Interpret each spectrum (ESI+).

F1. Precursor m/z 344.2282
70.0654 0.121
72.0811 0.259
86.0965 0.291
89.0598 1.000 "C4H9O2+"
133.0863 0.699 "C6H13O3+"
177.1124 0.172 "C8H17O4+ loss of C6H17NO4"
187.1081 0.228
201.1239 0.147
215.1027 0.090
327.2015 0.315 "C14H31O8+ loss of NH3"
-> Ion formula C14H34NO8+; adduct and structure open. Likely class: Organooxygen compounds. tR 2.2 min.

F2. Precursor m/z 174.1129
86.0966 0.105 "C5H12N+ loss of C3H4O3"
90.0550 0.086 "C3H8NO2+ loss of C5H8O"
95.0856 0.083 "C7H11+ loss of CH5NO3"
97.0649 0.137 "C6H9O+ loss of C2H7NO2"
100.1123 0.175 "C6H14N+ loss of C2H2O3"
106.9921 0.111
125.0027 0.122
156.1021 1.000 "C8H14NO2+ loss of H2O"
157.1054 0.082
174.1129 0.098 "C8H16NO3+ precursor"
-> C8H16NO3+; most likely C8H15NO3 as [M+H]+. No structure assigned. tR 2.2 min.

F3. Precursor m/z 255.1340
70.0654 1.000 "C4H8N+ loss of C8H11NO4"
84.0808 0.337 "C5H10N+ loss of C7H9NO4"
89.0598 0.263 "C4H9O2+ loss of C8H10N2O2"
99.0442 0.218 "C5H7O2+ loss of C7H12N2O2"
107.0856 0.287 "C8H11+ loss of C4H8N2O4"
138.0919 0.250 "C8H12NO+ loss of C4H7NO3"
181.0971 0.302 "C9H13N2O2+ loss of C3H6O2"
209.0922 0.734 "C10H13N2O3+ loss of C2H6O"
239.0918 0.228
255.1342 0.375 "C12H19N2O4+ precursor"
-> Ion formula C12H19N2O4+; adduct and structure open. tR 2.2 min.

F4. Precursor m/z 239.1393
84.0809 0.141 "C5H10N+ loss of C7H9NO3"
134.0968 1.000 "C9H12N+ loss of C3H7NO3"
135.1001 0.118
175.1233 0.379 "C11H15N2+ loss of CH2O2 + H2O"
176.1073 0.133 "C11H14NO+ loss of CH5NO2"
193.1342 0.143 "C11H17N2O+ loss of CH2O2"
197.1290 0.492 "C10H17N2O2+ loss of C2H2O"
221.1286 0.972 "C12H17N2O2+ loss of H2O"
222.1326 0.115
239.1390 0.365 "C12H19N2O3+ precursor"
-> C12H19N2O3+; most likely C12H18N2O3 as [M+H]+. No structure assigned. Likely class: Carboxylic acids and derivatives. tR 2.2 min.
Possible structures for C12H18N2O3 [M+H]+ (probability): CC(=O)NC(CCCCn1cccc1)C(=O)O (in silico): 0.13; CC(=O)c1cccn1CCCCC(N)C(=O)O (in silico): 0.06; other: 0.81

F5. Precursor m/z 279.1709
84.0809 0.050 "C5H10N+ loss of C10H13NO3"
86.0966 0.086 "C5H12N+ loss of C10H11NO3"
96.0445 0.219 "C5H6NO+ loss of C10H17NO2"
115.0869 0.156 "C5H11N2O+ loss of C10H12O2"
121.0889 0.053 "C8H11N+•"
166.0865 0.200 "C9H12NO2+ loss of C6H11NO"
233.1035 0.059
233.1650 0.146 "C14H21N2O+ loss of CH2O2"
263.1392 0.096 "C14H19N2O3+ loss of CH4"
279.1705 1.000 "C15H23N2O3+ precursor"
-> Ion formula C15H23N2O3+; adduct and structure open. Likely class: Carboxylic acids and derivatives. tR 2.3 min.

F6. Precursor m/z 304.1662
72.0811 1.000 "C4H10N+ valine immonium"
132.0811 0.103 "C9H10N+ loss of C7H12N2O3"
146.0604 0.095 "C9H8NO+ loss of C7H14N2O2"
159.0917 0.266 "C10H11N2+ tryptophan immonium"
188.0710 0.948 "C11H10NO2+ loss of C5H12N2O"
189.0744 0.112
205.0975 0.674 "C11H13N2O2+ loss of C5H9NO"
206.1012 0.095
287.1390 0.148 "C16H19N2O3+ loss of NH3"
304.1674 0.150 "C16H22N3O3+ precursor"
-> Val-trp, C16H21N3O3, [M+H]+, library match (level 2). SMILES CC(C)C(N)C(=O)NC(Cc1c[nH]c2ccccc12)C(=O)O. Compound class: Carboxylic acids and derivatives. tR 2.3 min.

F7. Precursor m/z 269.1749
133.1015 0.286 "C10H13+ loss of C5H12O4"
135.0808 0.350 "C9H11O+ loss of C6H14O3"
151.1120 0.274 "C10H15O+ loss of C5H10O3"
179.1069 0.349 "C11H15O2+ loss of C4H10O2"
191.1434 0.292 "C13H19O+ loss of C2H6O3"
193.1228 0.291 "C12H17O2+ loss of C3H8O2"
215.1430 0.265 "C15H19O+ loss of 3 H2O"
233.1537 0.600 "C15H21O2+ loss of 2 H2O"
251.1642 0.406 "C15H23O3+ loss of H2O"
269.1747 1.000 "C15H25O4+ precursor"
-> Ion formula C15H25O4+; adduct and structure open. tR 2.3 min.
Possible structures for C15H24O4 [M+H]+ (probability): Deoxydihydro-artemisinin, CC1CCC2C(C)C(O)OC3OC4(C)CCC1C32O4: 0.13; other: 0.87

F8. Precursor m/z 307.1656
70.0655 0.299 "C4H8N+"
86.0965 0.147 "C5H12N+"
96.0444 0.409 "C5H6NO+"
114.0552 0.229 "C5H8NO2+ loss of C11H15NO2"
116.0708 0.587 "C5H10NO2+ loss of C11H13NO2"
139.0394 0.122 "C7H7O3+ loss of C9H16N2O"
166.1229 0.090 "C10H16NO+ loss of C6H7NO3"
181.0499 0.116 "C9H9O4+ loss of C7H14N2"
247.0602 0.182
307.1653 1.000 "C16H23N2O4+ precursor"
-> Ion formula C16H23N2O4+; adduct and structure open. Likely class: Carboxylic acids and derivatives. tR 2.4 min.

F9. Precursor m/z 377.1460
57.0340 0.074 "C3H5O+"
69.0338 0.117 "C4H5O+"
71.0495 0.047 "C4H7O+"
81.0337 0.056 "C5H5O+"
99.0442 0.093 "C5H7O2+"
172.0871 0.068 "C10H10N3+"
243.0878 1.000 "C12H11N4O2+ loss of C5H10O4"
244.0914 0.137
359.1354 0.045 "C17H19N4O5+ loss of H2O"
377.1458 0.955 "C17H21N4O6+ precursor"
-> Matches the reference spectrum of Riboflavin. Formula C17H20N4O6, ion [M+H]+, structure Cc1cc2nc3c(=O)[nH]c(=O)nc-3n(CC(O)C(O)C(O)CO)c2cc1C. Compound class: Organoheterocyclic compounds > Pteridines and derivatives. tR 2.4 min.

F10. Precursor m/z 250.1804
58.0656 0.166 "C3H8N+ loss of C12H16O2"
107.0493 0.500 "C7H7O+ loss of C8H17NO"
120.0811 1.000 "C8H10N+ loss of C7H14O2"
133.0652 0.338 "C9H9O+ loss of C6H15NO"
162.0550 0.910
201.1280 0.346 "C14H17O+ loss of CH7NO"
232.1698 0.862 "C15H22NO+ loss of H2O"
233.1730 0.147
234.0760 0.184
250.1803 0.508 "C15H24NO2+ precursor"
-> Ion formula C15H24NO2+; adduct and structure open. tR 2.4 min.
Possible structures for C15H23NO2 [M+H]+ (probability): N,O-Didesvenlafaxine, CNCC(c1ccc(O)cc1)C1(O)CCCCC1: 0.07; CNCC1(C)CCCCC1(O)c1cccc(O)c1: 0.03; other: 0.90

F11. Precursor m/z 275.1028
130.0654 0.168 "C9H8N+ loss of C5H7NO4"
159.0918 0.949 "C10H11N2+ loss of C4H4O4"
160.0951 0.138
184.0761 0.426 "C12H10NO+ loss of C2H5NO3"
202.0867 1.000 "C12H12NO2+ loss of C2H3NO2"
203.0903 0.143
215.0818 0.621 "C12H11N2O2+ loss of C2H4O2"
229.0970 0.160 "C13H13N2O2+ loss of CH2O2"
257.0921 0.692 "C14H13N2O3+ loss of H2O"
275.1025 0.641 "C14H15N2O4+ precursor"
-> C14H15N2O4+ fits the precursor and fragments; [M+H]+ of C14H14N2O4. Structure not assigned. tR 2.5 min.

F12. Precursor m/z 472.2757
69.0338 0.237 "C4H5O+"
70.0654 0.266
86.0966 0.341
87.0442 0.545 "C4H7O2+"
89.0598 1.000 "C4H9O2+"
99.0441 0.445 "C5H7O2+"
111.0442 0.309 "C6H7O2+"
133.0863 0.476 "C6H13O3+"
155.0705 0.238 "C8H11O3+"
455.2498 0.210 "C20H39O11+ loss of NH3"
-> Ion formula C20H42NO11+; adduct and structure open. tR 2.5 min.

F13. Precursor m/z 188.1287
95.0856 0.062 "C7H11+ loss of C2H7NO3"
110.0602 0.078 "C6H8NO+ loss of C3H10O2"
110.0966 0.429 "C7H12N+ loss of C2H6O3"
111.0806 0.064 "C7H11O+ loss of C2H7NO2"
125.0964 0.061 "C8H13O+ loss of CH5NO2"
138.0917 1.000 "C8H12NO+ loss of CH6O2"
139.0950 0.091
140.1073 0.120 "C8H14NO+ loss of CH4O2"
156.1020 0.338 "C8H14NO2+ loss of CH4O"
170.1177 0.501 "C9H16NO2+ loss of H2O"
-> C9H18NO3+; most likely C9H17NO3 as [M+H]+. No structure assigned. tR 2.5 min.

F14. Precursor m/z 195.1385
89.0598 0.393
95.0855 0.220 "C7H11+ loss of C5H8O2"
107.0856 0.285 "C8H11+ loss of C4H8O2"
131.9512 0.202
135.1172 1.000 "C10H15+ loss of C2H4O2"
138.0667 0.273
150.0916 0.840
151.0756 0.259 "C9H11O2+ loss of C3H8"
177.1278 0.311 "C12H17O+ loss of H2O"
195.1383 0.256 "C12H19O2+ precursor"
-> Ion formula C12H19O2+; adduct and structure open. tR 2.5 min.

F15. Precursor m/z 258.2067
70.0654 0.036 "C4H8N+ loss of C10H20O3"
81.0700 0.018
84.0445 0.042 "C4H6NO+ loss of C10H22O2"
86.0966 0.031 "C5H12N+ loss of C9H16O3"
130.0502 0.073 "C5H8NO3+ loss of C9H20"
212.1284 0.019
222.1853 0.091 "C14H24NO+ loss of 2 H2O"
240.1959 0.458 "C14H26NO2+ loss of H2O"
241.1993 0.072
258.2065 1.000 "C14H28NO3+ precursor"
-> C14H28NO3+; most likely C14H27NO3 as [M+H]+. No structure assigned. tR 2.5 min.
Possible structures for C14H27NO3 [M+H]+ (probability): CC1NC(CCCCCCCC(=O)O)CCC1O: 0.15; other: 0.85

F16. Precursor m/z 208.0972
55.0547 0.298 "C4H7+ loss of C7H7NO3"
101.0598 0.619 "C5H9O2+ loss of C6H5NO"
108.0445 1.000 "C6H6NO+ loss of C5H8O2"
120.0810 0.518 "C8H10N+ loss of C3H4O3"
122.0603 0.317 "C7H8NO+ loss of C4H6O2"
148.0760 0.374 "C9H10NO+ loss of C2H4O2"
148.1123 0.524
162.0550 0.948 "C9H8NO2+ loss of C2H6O"
180.1021 0.667 "C10H14NO2+ loss of CO"
208.0971 0.440 "C11H14NO3+ precursor"
-> Ion formula C11H14NO3+; adduct and structure open. tR 2.6 min.

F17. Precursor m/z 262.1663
86.0965 0.159
121.1014 1.000 "C9H13+ loss of C3H11NO5"
122.1047 0.105
163.1118 0.194 "C11H15O+ loss of CH9NO4"
176.0821 0.308
181.1226 0.278 "C11H17O2+ loss of CH7NO3"
191.1070 0.346 "C12H15O2+ loss of H9NO3"
209.1175 0.186 "C12H17O3+ loss of 2 H2O + NH3"
227.1279 0.546 "C12H19O4+ loss of H2O + NH3"
262.1664 0.454 "C12H24NO5+ precursor"
-> C12H24NO5+; most likely C12H20O5 as [M+NH4]+. No structure assigned. tR 2.6 min.

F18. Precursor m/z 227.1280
119.0858 0.064 "C9H11+ loss of C3H8O4"
121.1014 1.000 "C9H13+ loss of C3H6O4"
122.1047 0.095
135.1172 0.051 "C10H15+ loss of C2H4O4"
149.0963 0.053 "C10H13O+ loss of C2H6O3"
163.1118 0.213 "C11H15O+ loss of CH2O2 + H2O"
181.1226 0.139 "C11H17O2+ loss of CH2O2"
191.1070 0.206 "C12H15O2+ loss of 2 H2O"
209.1175 0.056 "C12H17O3+ loss of H2O"
227.1279 0.100 "C12H19O4+ precursor"
-> Ion formula C12H19O4+; adduct and structure open. tR 2.6 min.

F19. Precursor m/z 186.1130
55.0547 0.048 "C4H7+ loss of C5H9NO3"
83.0857 0.110 "C6H11+ loss of C3H5NO3"
126.0916 1.000 "C7H12NO+ loss of C2H4O2"
127.0949 0.076
138.0917 0.052 "C8H12NO+ loss of CH4O2"
140.1074 0.041 "C8H14NO+ loss of CH2O2"
170.1177 0.036
186.1128 0.357 "C9H16NO3+ precursor"
-> Ion formula C9H16NO3+; adduct and structure open. tR 2.6 min.

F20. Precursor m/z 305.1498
70.0655 0.035
86.0965 0.051 "C5H12N+"
112.1123 0.056 "C7H14N+ loss of C9H7NO4"
160.0758 1.000 "C10H10NO+ loss of C6H11NO3"
161.0791 0.113
180.1022 0.212 "C10H14NO2+ loss of C6H7NO2"
269.1285 0.046 "C16H17N2O2+ loss of 2 H2O"
287.1391 0.319 "C16H19N2O3+ loss of H2O"
288.1427 0.065
305.1480 0.065 "C16H21N2O4+ precursor"
-> C16H21N2O4+; most likely C16H20N2O4 as [M+H]+. No structure assigned. Likely class: Indoles and derivatives. tR 2.6 min.
Possible structures for C16H20N2O4 [M+H]+ (probability): O=C(O)CCCCC(=O)NCCc1c[nH]c2ccc(O)cc12 (in silico): 0.20; other: 0.80

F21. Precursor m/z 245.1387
86.0965 0.145
121.1014 1.000 "C9H13+ loss of C3H8O5"
122.1048 0.105
149.0963 0.081 "C10H13O+ loss of C2H8O4"
152.0708 0.216
163.1118 0.222 "C11H15O+ loss of CH6O4"
181.1226 0.194 "C11H17O2+ loss of CH2O2 + H2O"
191.1071 0.292 "C12H15O2+ loss of 3 H2O"
209.1176 0.112 "C12H17O3+ loss of 2 H2O"
227.1279 0.182 "C12H19O4+ loss of H2O"
-> C12H21O5+ fits the precursor and fragments; [M+H]+ of C12H20O5. Structure not assigned. tR 2.6 min.

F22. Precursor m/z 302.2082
70.0655 0.064 "C4H8N+"
72.0811 0.055 "C4H10N+"
86.0965 0.742 "C5H12N+"
132.1022 0.167 "C6H14NO2+ loss of C8H14N2O2"
143.1182 1.000 "C7H15N2O+ loss of C7H13NO3"
144.1215 0.067
165.0548 0.058 "C9H9O3+ loss of C5H19N3O"
171.1129 0.218 "C8H15N2O2+ loss of C6H13NO2"
221.0811 0.071
267.0862 0.057
-> C14H28N3O4+; most likely C14H27N3O4 as [M+H]+. No structure assigned. tR 2.6 min.
Possible structures for C14H27N3O4 [M+H]+ (probability): Gly-Ile-Ile, CCC(C)C(NC(=O)C(NC(=O)CN)C(C)CC)C(=O)O: 0.17; Gly-Leu-Ile, CCC(C)C(NC(=O)C(CC(C)C)NC(=O)CN)C(=O)O: 0.05; Gly-Ile-Leu, CCC(C)C(NC(=O)CN)C(=O)NC(CC(C)C)C(=O)O: 0.04; other: 0.74

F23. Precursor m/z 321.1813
86.0965 0.136 "C5H12N+"
122.0604 0.186 "C7H8NO+ loss of C10H17NO3"
136.0762 0.230 "C8H10NO+ loss of C9H15NO3"
138.0918 0.397 "C8H12NO+ loss of C9H13NO3"
150.0552 0.251 "C8H8NO2+ loss of C9H17NO2"
164.0707 0.258 "C9H10NO2+ loss of C8H15NO2"
182.0816 0.221 "C9H12NO3+ loss of C8H13NO"
243.1494 0.176 "C15H19N2O+ loss of C2H6O3"
303.1703 0.633 "C17H23N2O3+ loss of H2O"
321.1809 1.000 "C17H25N2O4+ precursor"
-> Best ion formula, uncertain: C17H25N2O4+. tR 2.6 min.

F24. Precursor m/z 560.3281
69.0338 0.138 "C4H5O+"
83.0493 0.089 "C5H7O+"
87.0442 0.395 "C4H7O2+"
89.0598 1.000 "C4H9O2+"
99.0441 0.354 "C5H7O2+"
111.0442 0.205 "C6H7O2+"
125.0600 0.104 "C7H9O2+"
133.0862 0.612 "C6H13O3+"
155.0704 0.223 "C8H11O3+"
177.1124 0.103 "C8H17O4+"
-> C24H50NO13+; most likely C24H46O13 as [M+NH4]+. No structure assigned. tR 2.6 min.

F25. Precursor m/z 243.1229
119.0858 0.649 "C9H11+ loss of C3H8O5"
121.1014 0.175 "C9H13+ loss of C3H6O5"
133.1015 0.151 "C10H13+ loss of C2H6O5"
137.0964 0.157 "C9H13O+ loss of C3H6O4"
161.0961 0.336 "C11H13O+ loss of CH6O4"
165.0912 0.560 "C10H13O2+ loss of C2H6O3"
179.1069 1.000 "C11H15O2+ loss of CH2O2 + H2O"
189.0913 0.164 "C12H13O2+ loss of 3 H2O"
207.1019 0.214 "C12H15O3+ loss of 2 H2O"
225.1122 0.138 "C12H17O4+ loss of H2O"
-> Ion formula C12H19O5+; adduct and structure open. tR 2.7 min.

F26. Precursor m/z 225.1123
91.0543 0.131 "C7H7+ loss of C5H10O4"
119.0858 1.000 "C9H11+ loss of C3H6O4"
121.1014 0.287 "C9H13+ loss of C3H4O4"
133.1015 0.219 "C10H13+ loss of C2H4O4"
137.0965 0.284 "C9H13O+ loss of C3H4O3"
161.0962 0.284 "C11H13O+ loss of CH2O2 + H2O"
163.1118 0.101 "C11H15O+ loss of CH2O3"
165.0912 0.274 "C10H13O2+ loss of C2H4O2"
167.0704 0.099 "C9H11O3+ loss of C3H6O"
179.1069 0.347 "C11H15O2+ loss of CH2O2"
-> Ion formula C12H17O4+; adduct and structure open. tR 2.7 min.

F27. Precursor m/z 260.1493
119.0858 0.417 "C9H11+ loss of C3H11NO5"
121.1014 0.241 "C9H13+ loss of C3H9NO5"
161.0962 0.271 "C11H13O+ loss of CH9NO4"
165.0912 0.514 "C10H13O2+ loss of C2H9NO3"
179.1070 1.000 "C11H15O2+ loss of CH7NO3"
180.1102 0.134
189.0914 0.157 "C12H13O2+ loss of H9NO3"
207.1019 0.284 "C12H15O3+ loss of 2 H2O + NH3"
225.1123 0.387 "C12H17O4+ loss of H2O + NH3"
243.1230 0.162 "C12H19O5+ loss of NH3"
-> Ion formula C12H22NO5+; adduct and structure open. tR 2.7 min.

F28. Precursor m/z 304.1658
72.0811 0.963 "C4H10N+ valine immonium"
146.0604 0.093 "C9H8NO+ loss of C7H14N2O2"
164.0708 0.071
180.1021 0.207 "C10H14NO2+ loss of C6H8N2O"
188.0710 1.000 "C11H10NO2+ loss of C5H12N2O"
189.0743 0.136
205.0975 0.621 "C11H13N2O2+ loss of C5H9NO"
206.1010 0.072
259.1109 0.068
304.1670 0.063 "C16H22N3O3+ precursor"
-> Putatively Val-trp (C16H21N3O3, [M+H]+): CC(C)C(N)C(=O)NC(Cc1c[nH]c2ccccc12)C(=O)O. Compound class: Carboxylic acids and derivatives. tR 2.7 min.

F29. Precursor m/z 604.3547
69.0339 0.139 "C4H5O+"
87.0442 0.355 "C4H7O2+"
89.0598 1.000 "C4H9O2+"
99.0441 0.327 "C5H7O2+"
111.0442 0.175 "C6H7O2+"
125.0600 0.073 "C7H9O2+"
131.0706 0.058 "C6H11O3+"
133.0863 0.545 "C6H13O3+"
155.0704 0.189 "C8H11O3+"
177.1125 0.090 "C8H17O4+"
-> C26H54NO14+; most likely C26H50O14 as [M+NH4]+. No structure assigned. tR 2.7 min.

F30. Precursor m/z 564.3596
87.0442 0.111 "C4H7O2+"
89.0598 1.000 "C4H9O2+"
90.0631 0.045
131.0706 0.041 "C6H11O3+"
133.0862 0.713 "C6H13O3+"
134.0896 0.041
177.1124 0.185 "C8H17O4+"
-> Level 2: dodecaethylene glycol | C24H50O13 | [M+NH4]+ | OCCOCCOCCOCCOCCOCCOCCOCCOCCOCCOCCOCCO. Class: Organooxygen compounds. tR 2.7 min.

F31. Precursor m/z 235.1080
113.0598 0.106 "C6H9O2+ loss of C6H6N2O"
146.0603 0.061 "C9H8NO+ loss of C3H7NO2"
147.0920 0.096 "C9H11N2+ loss of C3H4O3"
173.0714 0.023
189.1026 0.094 "C11H13N2O+ loss of CH2O2"
191.0818 0.395 "C10H11N2O2+ loss of C2H4O"
192.0853 0.051
217.0973 0.632 "C12H13N2O2+ loss of H2O"
218.1008 0.070
235.1078 1.000 "C12H15N2O3+ precursor"
-> Ion formula C12H15N2O3+; adduct and structure open. tR 2.8 min.

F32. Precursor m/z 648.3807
69.0338 0.120 "C4H5O+"
83.0493 0.084 "C5H7O+"
87.0442 0.342 "C4H7O2+"
89.0598 1.000 "C4H9O2+"
99.0441 0.298 "C5H7O2+"
111.0443 0.151 "C6H7O2+"
125.0600 0.081 "C7H9O2+"
133.0863 0.547 "C6H13O3+"
155.0704 0.144 "C8H11O3+"
177.1124 0.092 "C8H17O4+"
-> C28H58NO15+; most likely C28H54O15 as [M+NH4]+. No structure assigned. tR 2.8 min.
Possible structures for C28H54O15 [M+NH4]+ (probability): OCCOCCOCCOCCOCCOCCOC1COC2C(OCCOCCOCCOCCOCCO)COC12 (in silico): 0.14; other: 0.86

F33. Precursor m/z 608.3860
87.0442 0.140 "C4H7O2+"
89.0598 1.000 "C4H9O2+"
90.0631 0.040
133.0863 0.522 "C6H13O3+"
134.0896 0.038
177.1124 0.091 "C8H17O4+"
-> Formula C26H54O14, ion [M+NH4]+. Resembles HO-PEG13-OH (OCCOCCOCCOCCOCCOCCOCCOCCOCCOCCOCCOCCOCCO) but not peak for peak; possibly an isomer. tR 2.8 min.

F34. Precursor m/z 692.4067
69.0338 0.145 "C4H5O+"
83.0493 0.073 "C5H7O+"
87.0442 0.371 "C4H7O2+"
89.0598 1.000 "C4H9O2+"
99.0442 0.284 "C5H7O2+"
111.0443 0.163 "C6H7O2+"
125.0601 0.067 "C7H9O2+"
133.0863 0.436 "C6H13O3+"
155.0705 0.132 "C8H11O3+"
177.1125 0.069 "C8H17O4+"
-> C30H62NO16+; most likely C30H58O16 as [M+NH4]+. No structure assigned. tR 2.8 min.

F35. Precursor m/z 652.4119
87.0441 0.160 "C4H7O2+"
89.0598 1.000 "C4H9O2+"
131.0706 0.049 "C6H11O3+"
133.0862 0.543 "C6H13O3+"
134.0894 0.033
177.1125 0.113 "C8H17O4+"
-> Tentative: HO-PEG14-OH (C28H58O15, [M+NH4]+), OCCOCCOCCOCCOCCOCCOCCOCCOCCOCCOCCOCCOCCOCCO, or a close isomer. tR 2.8 min.

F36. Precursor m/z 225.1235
84.0809 0.268 "C5H10N+ loss of C6H7NO3"
86.0965 0.412 "C5H12N+ loss of C6H5NO3"
126.0916 0.136 "C7H12NO+ loss of C4H5NO2"
128.1073 0.351 "C7H14NO+ loss of C4H3NO2"
150.0916 0.165 "C9H12NO+ loss of C2H5NO2"
152.0947 0.173 "C8H12N2O+•"
152.1071 0.104 "C9H14NO+ loss of C2H3NO2"
166.1229 0.374 "C10H16NO+ loss of CHNO2"
181.1338 0.795 "C10H17N2O+ loss of CO2"
225.1235 1.000 "C11H17N2O3+ precursor"
-> C11H17N2O3+; most likely C11H16N2O3 as [M+H]+. No structure assigned. tR 2.8 min.

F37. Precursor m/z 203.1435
69.0702 0.050 "C5H9+ loss of C9H10O"
109.0651 0.063 "C7H9O+ loss of C7H10"
119.0858 0.832 "C9H11+ loss of C5H8O"
120.0891 0.086
131.0858 0.051 "C10H11+ loss of C4H8O"
144.0938 0.044
159.1169 1.000 "C12H15+ loss of C2H4O"
160.1202 0.160
186.0550 0.054
203.1435 0.204 "C14H19O+ precursor"
-> Ion formula C14H19O+; adduct and structure open. tR 2.9 min.

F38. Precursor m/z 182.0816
72.9374 0.051
90.9477 0.031
113.9639 0.515
131.9746 0.136
136.0761 0.875 "C8H10NO+ loss of CH2O2"
137.0794 0.079
141.9589 0.108
159.9693 0.083
164.0707 1.000 "C9H10NO2+ loss of H2O"
165.0741 0.100
-> C9H12NO3+; most likely C9H11NO3 as [M+H]+. No structure assigned. tR 2.9 min.
